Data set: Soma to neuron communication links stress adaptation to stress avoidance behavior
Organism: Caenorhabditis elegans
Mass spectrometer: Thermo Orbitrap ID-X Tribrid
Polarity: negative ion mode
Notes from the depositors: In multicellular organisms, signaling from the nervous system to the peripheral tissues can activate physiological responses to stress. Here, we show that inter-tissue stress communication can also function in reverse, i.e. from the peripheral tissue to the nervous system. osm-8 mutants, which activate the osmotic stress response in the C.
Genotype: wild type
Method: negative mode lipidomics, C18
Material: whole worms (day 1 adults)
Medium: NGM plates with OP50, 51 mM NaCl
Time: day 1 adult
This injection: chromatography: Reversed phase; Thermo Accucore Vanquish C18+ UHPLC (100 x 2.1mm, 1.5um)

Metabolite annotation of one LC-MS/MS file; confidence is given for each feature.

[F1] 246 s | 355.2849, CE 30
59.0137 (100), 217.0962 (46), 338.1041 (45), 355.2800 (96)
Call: The ion is C21H39O4-. Estimated probability 0.94.
Assigned peaks: 59.0137 C2H3O2-

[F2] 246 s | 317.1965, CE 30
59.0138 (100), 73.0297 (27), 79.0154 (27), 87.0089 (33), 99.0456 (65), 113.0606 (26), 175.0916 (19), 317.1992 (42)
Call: The ion is C16H29O6-. Estimated probability 0.98.
Assigned peaks: 317.1992 C16H29O6- precursor | 113.0606 C6H9O2- | 99.0456 C5H7O2- | 87.0089 C3H3O3- | 73.0297 C3H5O2- | 59.0138 C2H3O2-

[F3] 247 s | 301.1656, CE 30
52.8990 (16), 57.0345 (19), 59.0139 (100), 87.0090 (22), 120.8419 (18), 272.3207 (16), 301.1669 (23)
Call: The ion is C15H25O6-. Estimated probability 0.99.
Assigned peaks: 301.1669 C15H25O6- precursor | 87.0090 C3H3O3- | 59.0139 C2H3O2- | 57.0345 C3H5O-

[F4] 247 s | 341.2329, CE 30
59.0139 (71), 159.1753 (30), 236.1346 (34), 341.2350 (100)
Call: The ion is C19H33O5-. Estimated probability 0.97.
Assigned peaks: 341.2350 C19H33O5- precursor | 159.1753 C10H23O- | 59.0139 C2H3O2-

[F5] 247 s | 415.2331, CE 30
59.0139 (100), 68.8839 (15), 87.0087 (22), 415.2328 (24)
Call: The ion is C21H35O8-. Estimated probability 0.97.
Assigned peaks: 415.2328 C21H35O8- precursor | 87.0087 C3H3O3- | 59.0139 C2H3O2-

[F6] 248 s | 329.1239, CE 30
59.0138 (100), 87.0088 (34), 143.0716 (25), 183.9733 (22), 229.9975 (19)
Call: The ion is C15H21O8-. Estimated probability 0.93.
Assigned peaks: 143.0716 C7H11O3- | 87.0088 C3H3O3- | 59.0138 C2H3O2-

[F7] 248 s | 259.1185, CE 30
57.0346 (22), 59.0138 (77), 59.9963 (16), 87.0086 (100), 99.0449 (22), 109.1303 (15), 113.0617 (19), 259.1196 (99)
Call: The ion is C12H19O6-. Estimated probability 1.00.
Assigned peaks: 259.1196 C12H19O6- precursor | 113.0617 C6H9O2- | 99.0449 C5H7O2- | 87.0086 C3H3O3- | 59.0138 C2H3O2- | 57.0346 C3H5O-

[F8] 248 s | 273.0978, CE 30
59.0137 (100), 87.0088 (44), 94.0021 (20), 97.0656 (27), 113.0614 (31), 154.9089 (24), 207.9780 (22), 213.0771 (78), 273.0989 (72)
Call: The ion is C12H17O7-. Estimated probability 0.99.
Assigned peaks: 273.0989 C12H17O7- precursor | 213.0771 C10H13O5- | 113.0614 C6H9O2- | 97.0656 C6H9O- | 87.0088 C3H3O3- | 59.0137 C2H3O2-

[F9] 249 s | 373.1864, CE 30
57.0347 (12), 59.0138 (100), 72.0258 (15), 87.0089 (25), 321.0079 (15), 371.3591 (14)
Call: The ion is C18H29O8-. Estimated probability 0.98.
Assigned peaks: 87.0089 C3H3O3- | 59.0138 C2H3O2- | 57.0347 C3H5O-

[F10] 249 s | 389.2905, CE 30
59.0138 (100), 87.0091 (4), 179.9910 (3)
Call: The ion is C21H41O6-. Estimated probability 0.95.
Assigned peaks: 59.0138 C2H3O2-

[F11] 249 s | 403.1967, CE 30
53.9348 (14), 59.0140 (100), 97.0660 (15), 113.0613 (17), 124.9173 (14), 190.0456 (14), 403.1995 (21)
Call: The ion is C19H31O9-. Estimated probability 0.99.
Assigned peaks: 403.1995 C19H31O9- precursor | 113.0613 C6H9O2- | 97.0660 C6H9O- | 59.0140 C2H3O2-

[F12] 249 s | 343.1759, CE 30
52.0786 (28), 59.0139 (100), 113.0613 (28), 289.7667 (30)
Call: The ion is C17H27O7-. Estimated probability 0.97.
Assigned peaks: 113.0613 C6H9O2- | 59.0139 C2H3O2-

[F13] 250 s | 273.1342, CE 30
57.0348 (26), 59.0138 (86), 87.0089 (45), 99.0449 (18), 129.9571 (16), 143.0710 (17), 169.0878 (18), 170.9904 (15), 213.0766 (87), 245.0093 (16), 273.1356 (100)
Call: The ion is C13H21O6-. Estimated probability 1.00.
Assigned peaks: 273.1356 C13H21O6- precursor | 213.0766 C10H13O5- | 169.0878 C9H13O3- | 143.0710 C7H11O3- | 99.0449 C5H7O2- | 87.0089 C3H3O3- | 59.0138 C2H3O2- | 57.0348 C3H5O-

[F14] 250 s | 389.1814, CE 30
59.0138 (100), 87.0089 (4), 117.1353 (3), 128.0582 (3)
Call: The ion is C18H29O9-. Estimated probability 0.94.
Assigned peaks: 87.0089 C3H3O3- | 59.0138 C2H3O2-

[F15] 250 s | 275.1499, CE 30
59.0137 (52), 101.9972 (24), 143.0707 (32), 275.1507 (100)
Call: The ion is C13H23O6-. Estimated probability 0.94.
Assigned peaks: 275.1507 C13H23O6- precursor | 143.0707 C7H11O3- | 59.0137 C2H3O2-

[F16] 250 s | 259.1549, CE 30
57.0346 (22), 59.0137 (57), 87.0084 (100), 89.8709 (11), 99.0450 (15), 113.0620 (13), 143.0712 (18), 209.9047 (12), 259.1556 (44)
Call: The ion is C13H23O5-. Estimated probability 0.99.
Assigned peaks: 259.1556 C13H23O5- precursor | 143.0712 C7H11O3- | 99.0450 C5H7O2- | 87.0084 C3H3O3- | 59.0137 C2H3O2- | 57.0346 C3H5O-

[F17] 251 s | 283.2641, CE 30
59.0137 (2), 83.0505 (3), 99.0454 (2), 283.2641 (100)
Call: Likely formula C18H36O2 ([M-H]-, ion C18H35O2-). Estimated probability 0.98.
Assigned peaks: 283.2641 C18H35O2- precursor | 99.0454 C5H7O2- | 83.0505 C5H7O- | 59.0137 C2H3O2-

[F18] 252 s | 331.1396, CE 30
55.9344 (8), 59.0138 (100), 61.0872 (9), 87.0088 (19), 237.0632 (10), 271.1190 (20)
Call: The ion is C15H23O8-. Estimated probability 0.99.
Assigned peaks: 271.1190 C13H19O6- | 87.0088 C3H3O3- | 59.0138 C2H3O2-

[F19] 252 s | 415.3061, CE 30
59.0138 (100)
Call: The ion is C23H43O6-. Estimated probability 0.91.
Assigned peaks: 59.0138 C2H3O2-

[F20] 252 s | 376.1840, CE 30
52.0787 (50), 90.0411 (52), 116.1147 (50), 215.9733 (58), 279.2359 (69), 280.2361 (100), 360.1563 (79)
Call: No confident match or formula.

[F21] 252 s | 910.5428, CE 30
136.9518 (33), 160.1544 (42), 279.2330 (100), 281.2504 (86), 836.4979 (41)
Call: Unknown.

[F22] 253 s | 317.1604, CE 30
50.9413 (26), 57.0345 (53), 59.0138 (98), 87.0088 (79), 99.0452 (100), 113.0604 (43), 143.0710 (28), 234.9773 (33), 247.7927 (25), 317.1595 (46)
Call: The ion is C15H25O7-. Estimated probability 0.92.
Assigned peaks: 317.1595 C15H25O7- precursor | 143.0710 C7H11O3- | 113.0604 C6H9O2- | 99.0452 C5H7O2- | 87.0088 C3H3O3- | 59.0138 C2H3O2- | 57.0345 C3H5O-

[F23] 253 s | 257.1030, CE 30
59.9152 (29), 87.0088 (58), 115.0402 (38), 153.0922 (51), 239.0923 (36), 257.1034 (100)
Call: The ion is C12H17O6-. Estimated probability 0.94.
Assigned peaks: 257.1034 C12H17O6- precursor | 239.0923 C12H15O5- | 153.0922 C9H13O2- | 115.0402 C5H7O3- | 87.0088 C3H3O3-

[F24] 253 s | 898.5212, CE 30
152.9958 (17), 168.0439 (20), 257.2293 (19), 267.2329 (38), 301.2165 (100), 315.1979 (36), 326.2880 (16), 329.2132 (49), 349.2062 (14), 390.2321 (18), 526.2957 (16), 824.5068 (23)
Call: Unknown.

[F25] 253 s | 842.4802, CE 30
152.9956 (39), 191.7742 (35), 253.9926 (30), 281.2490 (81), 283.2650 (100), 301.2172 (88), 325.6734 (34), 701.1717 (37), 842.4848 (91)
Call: Unassigned.

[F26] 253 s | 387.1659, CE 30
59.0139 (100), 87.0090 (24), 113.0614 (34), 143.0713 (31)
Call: The ion is C18H27O9-. Estimated probability 0.98.
Assigned peaks: 143.0713 C7H11O3- | 113.0614 C6H9O2- | 87.0090 C3H3O3- | 59.0139 C2H3O2-

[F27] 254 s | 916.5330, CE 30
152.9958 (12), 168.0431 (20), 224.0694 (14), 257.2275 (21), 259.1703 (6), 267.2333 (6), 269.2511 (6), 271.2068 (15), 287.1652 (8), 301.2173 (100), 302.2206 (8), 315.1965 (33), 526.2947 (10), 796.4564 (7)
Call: No confident match or formula.

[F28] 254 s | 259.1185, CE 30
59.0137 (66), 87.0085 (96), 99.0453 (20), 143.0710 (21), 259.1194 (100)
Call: The ion is C12H19O6-. Estimated probability 1.00.
Assigned peaks: 259.1194 C12H19O6- precursor | 143.0710 C7H11O3- | 99.0453 C5H7O2- | 87.0085 C3H3O3- | 59.0137 C2H3O2-

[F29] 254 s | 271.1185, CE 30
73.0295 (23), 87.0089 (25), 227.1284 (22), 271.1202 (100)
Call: The ion is C13H19O6-. Estimated probability 0.97.
Assigned peaks: 271.1202 C13H19O6- precursor | 227.1284 C12H19O4- | 87.0089 C3H3O3- | 73.0295 C3H5O2-

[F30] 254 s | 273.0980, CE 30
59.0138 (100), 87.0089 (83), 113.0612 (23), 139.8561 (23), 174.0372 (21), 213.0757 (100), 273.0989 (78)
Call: The ion is C12H17O7-. Estimated probability 0.99.
Assigned peaks: 273.0989 C12H17O7- precursor | 113.0612 C6H9O2- | 87.0089 C3H3O3- | 59.0138 C2H3O2-
